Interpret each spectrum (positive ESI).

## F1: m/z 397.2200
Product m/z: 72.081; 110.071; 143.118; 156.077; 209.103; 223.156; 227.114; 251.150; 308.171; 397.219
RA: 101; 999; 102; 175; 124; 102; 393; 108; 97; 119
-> C17H29N6O5+; most likely C17H28N6O5 as [M+H]+. No structure assigned. Retention 19 s.
Candidates for C17H28N6O5 [M+H]+, with the chance of each: CC(C)CC(NC(=O)CN)C(=O)NC(Cc1cnc[nH]1)C(=O)NC(C)C(=O)O (in silico) 12%; CCC(C)C(NC(=O)CN)C(=O)NC(Cc1cnc[nH]1)C(=O)NC(C)C(=O)O (in silico) 10%; none of these 78%
Annotated peaks: 72.081 C4H10N+; 110.071 C5H8N3+; 143.118 C7H15N2O+; 156.077 C6H10N3O2+; 209.103 C9H13N4O2+; 223.156 C11H19N4O+; 227.114 C9H15N4O3+; 251.150 C12H19N4O2+; 308.171 C14H22N5O3+ (loss of C3H7NO2); 397.219 precursor

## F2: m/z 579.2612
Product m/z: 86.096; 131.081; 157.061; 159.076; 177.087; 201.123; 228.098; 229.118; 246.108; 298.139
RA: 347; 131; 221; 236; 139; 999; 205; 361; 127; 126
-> C22H39N6O12+; most likely C22H38N6O12 as [M+H]+. No structure assigned. Class: Polypeptides. Retention 29 s.
Annotated peaks: 86.096 C5H12N+; 131.081 C5H11N2O2+; 157.061 C6H9N2O3+; 159.076 C6H11N2O3+; 177.087 C6H13N2O4+; 201.123 C9H17N2O3+; 228.098 C9H14N3O4+; 229.118 C10H17N2O4+; 246.108 C9H16N3O5+; 298.139 C13H20N3O5+

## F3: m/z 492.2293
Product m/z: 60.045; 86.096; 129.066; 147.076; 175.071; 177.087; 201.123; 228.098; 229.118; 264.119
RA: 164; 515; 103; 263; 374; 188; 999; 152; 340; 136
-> C19H34N5O10+; most likely C19H33N5O10 as [M+H]+. No structure assigned. Class: Polypeptides. Retention 31 s.
Candidates for C19H33N5O10 [M+H]+, with the chance of each: CC(C)CC(NC(=O)C(N)CC(=O)O)C(=O)NC(CO)C(=O)NC(CO)C(=O)NC(C)C(=O)O (in silico) 14%; none of these 86%
Annotated peaks: 60.045 C2H6NO+; 86.096 C5H12N+; 129.066 C5H9N2O2+; 147.076 C5H11N2O3+; 175.071 C6H11N2O4+; 177.087 C6H13N2O4+; 201.123 C9H17N2O3+; 228.098 C9H14N3O4+; 229.118 C10H17N2O4+; 264.119 C9H18N3O6+

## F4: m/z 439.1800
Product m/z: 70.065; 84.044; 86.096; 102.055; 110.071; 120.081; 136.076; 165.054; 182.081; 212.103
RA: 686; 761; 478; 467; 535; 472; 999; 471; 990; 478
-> C19H27N4O8+; most likely C19H26N4O8 as [M+H]+. No structure assigned. Class: Polypeptides. Retention 33 s.
Candidates for C19H26N4O8 [M+H]+, with the chance of each: CC(O)C(NC(=O)CNC(=O)C(CC(=O)O)NC(=O)C(N)Cc1ccccc1)C(=O)O (in silico) 11%; none of these 89%
Annotated peaks: 70.065 C4H8N+; 84.044 C4H6NO+; 86.096 C5H12N+; 102.055 C4H8NO2+; 110.071 C5H8N3+; 120.081 C8H10N+; 136.076 C8H10NO+; 165.054 C9H9O3+; 182.081 C9H12NO3+; 212.103 C9H14N3O3+

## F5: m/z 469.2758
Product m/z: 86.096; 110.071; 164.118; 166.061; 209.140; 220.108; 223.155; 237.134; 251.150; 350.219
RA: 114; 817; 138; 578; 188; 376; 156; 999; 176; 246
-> C21H37N6O6+; most likely C21H36N6O6 as [M+H]+. No structure assigned. Class: Polypeptides. Retention 37 s.
Candidates for C21H36N6O6 [M+H]+, with the chance of each: CCC(C)C(NC(=O)C(Cc1cnc[nH]1)NC(=O)C(N)C(C)C)C(=O)NC(C(=O)O)C(C)O (in silico) 15%; CC(C)CC(NC(=O)C(Cc1cnc[nH]1)NC(=O)C(N)C(C)C)C(=O)NC(C(=O)O)C(C)O (in silico) 5%; none of these 80%
Annotated peaks: 86.096 C5H12N+; 110.071 C5H8N3+; 164.118 C9H14N3+; 166.061 C7H8N3O2+; 209.140 C10H17N4O+; 220.108 C11H14N3O2+; 223.155 C11H19N4O+; 237.134 C11H17N4O2+; 350.219 C17H28N5O3+

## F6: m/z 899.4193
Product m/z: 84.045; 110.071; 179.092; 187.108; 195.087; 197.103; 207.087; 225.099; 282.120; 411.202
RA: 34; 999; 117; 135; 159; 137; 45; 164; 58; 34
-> Unassigned. Retention 39 s.

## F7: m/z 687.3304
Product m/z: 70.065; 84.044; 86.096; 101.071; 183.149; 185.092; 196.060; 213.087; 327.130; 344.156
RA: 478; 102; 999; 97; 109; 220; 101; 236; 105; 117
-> C28H47N8O12+; most likely C28H46N8O12 as [M+H]+. No structure assigned. Class: Polypeptides. Retention 42 s.
Candidates for C28H46N8O12 [M+H]+, with the chance of each: CCC(C)C(NC(=O)C1CCCN1C(=O)C(N)CC(=O)O)C(=O)NC(CCC(N)=O)C(=O)NC(CC(N)=O)C(=O)NC(C(=O)O)C(C)O (in silico) 16%; none of these 84%
Annotated peaks: 70.065 C4H8N+; 84.044 C4H6NO+; 86.096 C5H12N+; 101.071 C4H9N2O+; 183.149 C10H19N2O+; 185.092 C8H13N2O3+; 196.060 C9H10NO4+; 213.087 C9H13N2O4+

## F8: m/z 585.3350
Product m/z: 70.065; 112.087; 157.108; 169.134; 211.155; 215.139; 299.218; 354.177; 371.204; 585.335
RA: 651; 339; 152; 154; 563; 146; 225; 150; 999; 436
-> C25H45N8O8+; most likely C25H44N8O8 as [M+H]+. No structure assigned. Class: Polypeptides. Retention 46 s.
Candidates for C25H44N8O8 [M+H]+, with the chance of each: CC(C)C(NC(=O)C1CCCN1C(=O)C(CC(=O)O)NC(=O)C(NC(=O)C(N)CCCNC(=N)N)C(C)C)C(=O)O (in silico) 16%; none of these 84%
Annotated peaks: 70.065 C4H8N+; 112.087 C5H10N3+; 157.108 C6H13N4O+; 169.134 C9H17N2O+; 211.155 C10H19N4O+; 215.139 C10H19N2O3+; 299.218 C13H27N6O2+; 354.177 C15H24N5O5+; 371.204 C15H27N6O5+; 585.335 precursor

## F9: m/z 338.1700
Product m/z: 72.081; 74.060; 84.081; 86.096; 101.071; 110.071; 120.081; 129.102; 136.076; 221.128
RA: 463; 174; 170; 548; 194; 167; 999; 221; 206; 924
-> C16H24N3O5+; most likely C16H23N3O5 as [M+H]+. No structure assigned. Retention 47 s.
Annotated peaks: 72.081 C4H10N+; 74.060 C3H8NO+; 84.081 C5H10N+; 86.096 C5H12N+; 101.071 C4H9N2O+; 110.071 C5H8N3+; 120.081 C8H10N+; 136.076 C8H10NO+; 221.128 C12H17N2O2+

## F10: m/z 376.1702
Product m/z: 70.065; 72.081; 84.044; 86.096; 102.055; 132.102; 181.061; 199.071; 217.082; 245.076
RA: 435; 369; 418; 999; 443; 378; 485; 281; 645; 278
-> C15H26N3O8+; most likely C15H25N3O8 as [M+H]+. No structure assigned. Class: Polypeptides. Retention 48 s.
Candidates for C15H25N3O8 [M+H]+, with the chance of each: Asp-Glu-Leu, CC(C)CC(NC(=O)C(CCC(=O)O)NC(=O)C(N)CC(=O)O)C(=O)O 10%; Asp-Glu-Ile, CCC(C)C(NC(=O)C(CCC(=O)O)NC(=O)C(N)CC(=O)O)C(=O)O 7%; Glu-Asp-Ile, CCC(C)C(NC(=O)C(CC(=O)O)NC(=O)C(N)CCC(=O)O)C(=O)O 4%; none of these 79%
Annotated peaks: 70.065 C4H8N+; 72.081 C4H10N+; 84.044 C4H6NO+; 86.096 C5H12N+; 102.055 C4H8NO2+; 132.102 C6H14NO2+; 181.061 C8H9N2O3+; 199.071 C8H11N2O4+; 217.082 C8H13N2O5+; 245.076 C9H13N2O6+

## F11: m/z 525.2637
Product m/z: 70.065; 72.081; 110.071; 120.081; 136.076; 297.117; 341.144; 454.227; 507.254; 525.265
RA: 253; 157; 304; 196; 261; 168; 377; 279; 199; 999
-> C21H38N6NaO8+; most likely C21H38N6O8 as [M+Na]+. No structure assigned. Retention 49 s.
Annotated peaks: 70.065 C4H8N+; 72.081 C4H10N+; 110.071 C5H8N3+; 120.081 C8H10N+; 136.076 C8H10NO+; 297.117 C10H18N4NaO5+; 341.144 C12H22N4NaO6+; 454.227 C18H33N5NaO7+ (loss of C3H5NO); 507.254 C21H36N6NaO7+ (loss of H2O); 525.265 precursor

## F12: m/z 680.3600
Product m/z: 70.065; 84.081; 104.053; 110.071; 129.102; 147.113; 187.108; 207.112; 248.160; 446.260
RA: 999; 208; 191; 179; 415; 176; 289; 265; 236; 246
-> C31H50N7O10+; most likely C31H49N7O10 as [M+H]+. No structure assigned. Class: Polypeptides. Retention 49 s.
Candidates for C31H49N7O10 [M+H]+, with the chance of each: CC(O)C(NC(=O)C(NC(=O)C1CCCN1C(=O)C(Cc1ccccc1)NC(=O)C(N)CO)C(C)O)C(=O)NC(CCCCN)C(=O)O (in silico) 19%; none of these 81%
Annotated peaks: 70.065 C4H8N+; 84.081 C5H10N+; 110.071 C5H8N3+; 147.113 C6H15N2O2+; 187.108 C8H15N2O3+; 248.160 C10H22N3O4+; 446.260 C19H36N5O7+

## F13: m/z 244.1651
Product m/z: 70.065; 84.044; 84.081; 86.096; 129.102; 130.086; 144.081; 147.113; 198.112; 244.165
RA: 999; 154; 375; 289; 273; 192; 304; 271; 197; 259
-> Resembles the [M+H]+ spectrum of isoleucyl-lysine (CCC(C)C(N)C(=O)NC(CCCCN)C(=O)O, m/z 260.1969); the precursor differs by -CH4. (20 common, 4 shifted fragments) That gives C11H21N3O3 ([M+H]+). The link is tentative. Retention 56 s.
Annotated peaks: 70.065 C4H8N+; 84.044 C4H6NO+; 84.081 C5H10N+; 86.096 C5H12N+; 130.086 C6H12NO2+; 144.081 C10H10N+; 147.113 C6H15N2O2+ (loss of C5H7NO); 198.112 C10H16NO3+ (loss of CH6N2); 244.165 precursor

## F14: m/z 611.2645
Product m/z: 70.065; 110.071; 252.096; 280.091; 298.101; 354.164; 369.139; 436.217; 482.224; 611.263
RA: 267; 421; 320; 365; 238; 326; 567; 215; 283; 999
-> C24H40N6NaO11+; most likely C24H40N6O11 as [M+Na]+. No structure assigned. Class: Polypeptides. Retention 63 s.
Annotated peaks: 70.065 C4H8N+; 110.071 C5H8N3+; 252.096 C9H15N3NaO4+; 280.091 C10H15N3NaO5+; 298.101 C10H17N3NaO6+; 611.263 precursor

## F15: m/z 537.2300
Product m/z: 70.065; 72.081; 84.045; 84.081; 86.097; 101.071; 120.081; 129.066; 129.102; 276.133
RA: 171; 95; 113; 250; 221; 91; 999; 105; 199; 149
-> C23H33N6O9+; most likely C23H32N6O9 as [M+H]+. No structure assigned. Retention 64 s.
Annotated peaks: 70.065 C4H8N+; 72.081 C4H10N+; 84.045 C4H6NO+; 84.081 C5H10N+; 86.097 C5H12N+; 101.071 C4H9N2O+; 120.081 C8H10N+; 129.066 C5H9N2O2+; 276.133 C14H18N3O3+

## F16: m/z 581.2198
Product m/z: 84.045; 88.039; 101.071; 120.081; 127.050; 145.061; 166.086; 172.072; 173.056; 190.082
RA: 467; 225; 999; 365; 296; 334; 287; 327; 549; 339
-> C24H33N6O11+; most likely C24H32N6O11 as [M+H]+. No structure assigned. Class: Polypeptides. Retention 68 s.
Candidates for C24H32N6O11 [M+H]+, with the chance of each: NC(=O)CCC(NC(=O)CNC(=O)C(N)CC(=O)O)C(=O)NC(CC(=O)O)C(=O)NC(Cc1ccccc1)C(=O)O (in silico) 21%; none of these 79%
Annotated peaks: 84.045 C4H6NO+; 88.039 C3H6NO2+; 101.071 C4H9N2O+; 120.081 C8H10N+; 127.050 C5H7N2O2+; 145.061 C5H9N2O3+; 166.086 C9H12NO2+; 172.072 C6H10N3O3+; 173.056 C6H9N2O4+; 190.082 C6H12N3O4+

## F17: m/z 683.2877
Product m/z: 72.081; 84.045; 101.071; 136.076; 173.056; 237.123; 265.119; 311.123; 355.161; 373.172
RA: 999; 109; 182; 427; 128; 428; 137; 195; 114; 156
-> C29H43N6O13+; most likely C29H42N6O13 as [M+H]+. No structure assigned. Retention 69 s.
Annotated peaks: 72.081 C4H10N+; 84.045 C4H6NO+; 101.071 C4H9N2O+; 136.076 C8H10NO+; 173.056 C6H9N2O4+; 237.123 C12H17N2O3+; 311.123 C14H19N2O6+

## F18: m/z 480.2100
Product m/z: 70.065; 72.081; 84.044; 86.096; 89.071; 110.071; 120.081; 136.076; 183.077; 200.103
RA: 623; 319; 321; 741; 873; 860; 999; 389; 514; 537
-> C21H30N5O8+; most likely C21H29N5O8 as [M+H]+. No structure assigned. Retention 69 s.
Candidates for C21H29N5O8 [M+H]+, with the chance of each: CC(N)C(=O)NC(CCC(N)=O)C(=O)NC(CC(=O)O)C(=O)NC(Cc1ccccc1)C(=O)O (in silico) 23%; none of these 77%
Annotated peaks: 70.065 C4H8N+; 72.081 C4H10N+; 84.044 C4H6NO+; 86.096 C5H12N+; 89.071 C3H9N2O+; 110.071 C5H8N3+; 120.081 C8H10N+; 136.076 C8H10NO+; 183.077 C8H11N2O3+; 200.103 C8H14N3O3+

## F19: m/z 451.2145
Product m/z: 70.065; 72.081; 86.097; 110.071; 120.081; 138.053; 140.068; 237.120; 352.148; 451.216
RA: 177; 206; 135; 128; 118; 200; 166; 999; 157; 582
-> C19H32N4NaO7+; most likely C19H32N4O7 as [M+Na]+. No structure assigned. Retention 70 s.
Candidates for C19H32N4O7 [M+Na]+, with the chance of each: CC(C)C(N)C(=O)NC(CC(=O)O)C(=O)N1CCCC1C(=O)NC(C(=O)O)C(C)C (in silico) 14%; none of these 86%
Annotated peaks: 70.065 C4H8N+; 72.081 C4H10N+; 86.097 C5H12N+; 110.071 C5H8N3+; 120.081 C8H10N+; 138.053 C5H9NNaO2+; 140.068 C5H11NNaO2+; 237.120 C10H18N2NaO3+; 352.148 C14H23N3NaO6+ (loss of C5H9NO); 451.216 precursor

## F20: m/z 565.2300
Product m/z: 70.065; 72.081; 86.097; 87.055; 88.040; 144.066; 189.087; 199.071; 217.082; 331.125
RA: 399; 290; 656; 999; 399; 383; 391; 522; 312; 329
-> C21H37N6O10S+; most likely C21H36N6O10S as [M+H]+. No structure assigned. Retention 74 s.
Annotated peaks: 70.065 C4H8N+; 72.081 C4H10N+; 86.097 C5H12N+; 87.055 C3H7N2O+; 88.040 C3H6NO2+; 144.066 C6H10NO3+; 189.087 C7H13N2O4+; 199.071 C8H11N2O4+; 331.125 C12H19N4O7+

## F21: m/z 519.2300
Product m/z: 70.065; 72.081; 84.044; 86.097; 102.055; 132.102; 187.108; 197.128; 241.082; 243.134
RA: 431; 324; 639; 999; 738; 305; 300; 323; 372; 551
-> C21H35N4O11+; most likely C21H34N4O11 as [M+H]+. No structure assigned. Retention 79 s.
Candidates for C21H34N4O11 [M+H]+, with the chance of each: CC(C)CC(NC(=O)C(CCC(=O)O)NC(=O)C(CCC(=O)O)NC(=O)C(N)CCC(=O)O)C(=O)O (in silico) 9%; CCC(C)C(NC(=O)C(CCC(=O)O)NC(=O)C(CCC(=O)O)NC(=O)C(N)CCC(=O)O)C(=O)O (in silico) 6%; none of these 85%
Annotated peaks: 70.065 C4H8N+; 72.081 C4H10N+; 84.044 C4H6NO+; 86.097 C5H12N+; 102.055 C4H8NO2+; 132.102 C6H14NO2+; 187.108 C8H15N2O3+; 197.128 C10H17N2O2+; 241.082 C10H13N2O5+; 243.134 C11H19N2O4+

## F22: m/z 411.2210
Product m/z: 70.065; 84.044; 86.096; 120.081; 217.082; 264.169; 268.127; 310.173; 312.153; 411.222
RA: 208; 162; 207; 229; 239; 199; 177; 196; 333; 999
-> C17H32N4NaO6+; most likely C17H32N4O6 as [M+Na]+. No structure assigned. Retention 80 s.
Annotated peaks: 70.065 C4H8N+; 84.044 C4H6NO+; 86.096 C5H12N+; 120.081 C8H10N+; 217.082 C8H13N2O5+; 264.169 C12H23N3NaO2+; 268.127 C10H19N3NaO4+; 310.173 C13H25N3NaO4+; 312.153 C12H23N3NaO5+ (loss of C5H9NO); 411.222 precursor

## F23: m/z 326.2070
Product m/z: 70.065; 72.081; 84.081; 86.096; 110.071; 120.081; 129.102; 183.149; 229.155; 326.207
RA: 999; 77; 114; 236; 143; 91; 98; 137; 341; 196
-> C16H28N3O4+; most likely C16H27N3O4 as [M+H]+. No structure assigned. Retention 84 s.
Candidates for C16H27N3O4 [M+H]+, with the chance of each: Pro-Ile-Pro, CCC(C)C(NC(=O)C1CCCN1)C(=O)N1CCCC1C(=O)O 15%; Ile-Pro-Pro, CCC(C)C(N)C(=O)N1CCCC1C(=O)N1CCCC1C(=O)O 8%; Pro-Leu-Pro, CC(C)CC(NC(=O)C1CCCN1)C(=O)N1CCCC1C(=O)O 7%; none of these 70%
Annotated peaks: 70.065 C4H8N+; 72.081 C4H10N+; 84.081 C5H10N+; 86.096 C5H12N+; 110.071 C5H8N3+; 120.081 C8H10N+; 183.149 C10H19N2O+; 229.155 C11H21N2O3+ (loss of C5H7NO); 326.207 precursor

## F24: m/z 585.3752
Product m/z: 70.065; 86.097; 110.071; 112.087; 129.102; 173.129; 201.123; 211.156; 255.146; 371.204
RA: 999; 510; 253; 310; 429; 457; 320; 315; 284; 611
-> C26H49N8O7+; most likely C26H48N8O7 as [M+H]+. No structure assigned. Retention 85 s.
Annotated peaks: 70.065 C4H8N+; 86.097 C5H12N+; 110.071 C5H8N3+; 112.087 C5H10N3+; 173.129 C8H17N2O2+; 201.123 C9H17N2O3+; 211.156 C10H19N4O+; 255.146 C11H19N4O3+; 371.204 C15H27N6O5+

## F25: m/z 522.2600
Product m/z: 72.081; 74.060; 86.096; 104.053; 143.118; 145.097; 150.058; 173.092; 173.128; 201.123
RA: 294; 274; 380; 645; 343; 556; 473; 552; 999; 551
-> C21H40N5O8S+; most likely C21H39N5O8S as [M+H]+. No structure assigned. Class: Carboxylic acids and derivatives. Retention 89 s.
Annotated peaks: 72.081 C4H10N+; 74.060 C3H8NO+; 86.096 C5H12N+; 104.053 C4H10NS+; 143.118 C7H15N2O+; 145.097 C6H13N2O2+; 150.058 C5H12NO2S+; 173.092 C7H13N2O3+; 173.128 C8H17N2O2+; 201.123 C9H17N2O3+

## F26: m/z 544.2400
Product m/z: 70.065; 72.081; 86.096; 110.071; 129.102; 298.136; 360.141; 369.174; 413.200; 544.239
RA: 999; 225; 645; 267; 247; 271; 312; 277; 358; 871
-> C21H39N5NaO8S+; most likely C21H39N5O8S as [M+Na]+. No structure assigned. Class: Carboxylic acids and derivatives. Another ion of the same compound would help confirm this. Retention 89 s.
Annotated peaks: 70.065 C4H8N+; 72.081 C4H10N+; 86.096 C5H12N+; 110.071 C5H8N3+; 544.239 precursor

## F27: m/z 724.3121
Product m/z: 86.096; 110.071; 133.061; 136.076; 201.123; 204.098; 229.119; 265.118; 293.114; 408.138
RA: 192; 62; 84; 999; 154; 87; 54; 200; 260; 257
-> C31H46N7O13+; most likely C31H45N7O13 as [M+H]+. No structure assigned. Class: Polypeptides. Retention 93 s.
Annotated peaks: 86.096 C5H12N+; 110.071 C5H8N3+; 133.061 C4H9N2O3+; 136.076 C8H10NO+; 201.123 C9H17N2O3+; 204.098 C7H14N3O4+; 265.118 C13H17N2O4+

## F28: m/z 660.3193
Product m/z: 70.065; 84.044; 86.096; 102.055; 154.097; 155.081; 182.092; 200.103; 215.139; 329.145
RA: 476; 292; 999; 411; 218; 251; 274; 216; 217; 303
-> C27H46N7O12+; most likely C27H45N7O12 as [M+H]+. No structure assigned. Retention 94 s.
Annotated peaks: 70.065 C4H8N+; 84.044 C4H6NO+; 86.096 C5H12N+; 102.055 C4H8NO2+; 154.097 C7H12N3O+; 155.081 C7H11N2O2+; 182.092 C8H12N3O2+; 200.103 C8H14N3O3+; 215.139 C10H19N2O3+

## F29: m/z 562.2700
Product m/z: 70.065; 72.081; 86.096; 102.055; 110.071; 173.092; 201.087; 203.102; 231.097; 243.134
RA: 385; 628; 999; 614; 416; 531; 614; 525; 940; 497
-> C23H40N5O11+; most likely C23H39N5O11 as [M+H]+. No structure assigned. Retention 97 s.
Annotated peaks: 70.065 C4H8N+; 72.081 C4H10N+; 86.096 C5H12N+; 102.055 C4H8NO2+; 110.071 C5H8N3+; 173.092 C7H13N2O3+; 201.087 C8H13N2O4+; 203.102 C8H15N2O4+; 231.097 C9H15N2O5+; 243.134 C11H19N2O4+

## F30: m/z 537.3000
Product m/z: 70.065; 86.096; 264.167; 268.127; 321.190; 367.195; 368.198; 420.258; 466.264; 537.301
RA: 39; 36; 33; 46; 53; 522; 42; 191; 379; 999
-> C23H42N6NaO7+; most likely C23H42N6O7 as [M+Na]+. No structure assigned. Retention 106 s.
Annotated peaks: 70.065 C4H8N+; 86.096 C5H12N+; 268.127 C10H19N3NaO4+; 420.258 C19H35N5NaO4+; 466.264 C20H37N5NaO6+ (loss of C3H5NO); 537.301 precursor

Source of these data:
Sample origin: Mus musculus
Acquired on: Q Exactive
Study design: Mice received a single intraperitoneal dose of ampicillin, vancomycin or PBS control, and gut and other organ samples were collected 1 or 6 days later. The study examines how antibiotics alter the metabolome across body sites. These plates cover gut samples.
This injection: method: reverse phase C18, positive ESI, Q Exactive; extract: methanol-water (1:1); material: ileum
Title: ABX 3D Mouse Plates 1-16
MassIVE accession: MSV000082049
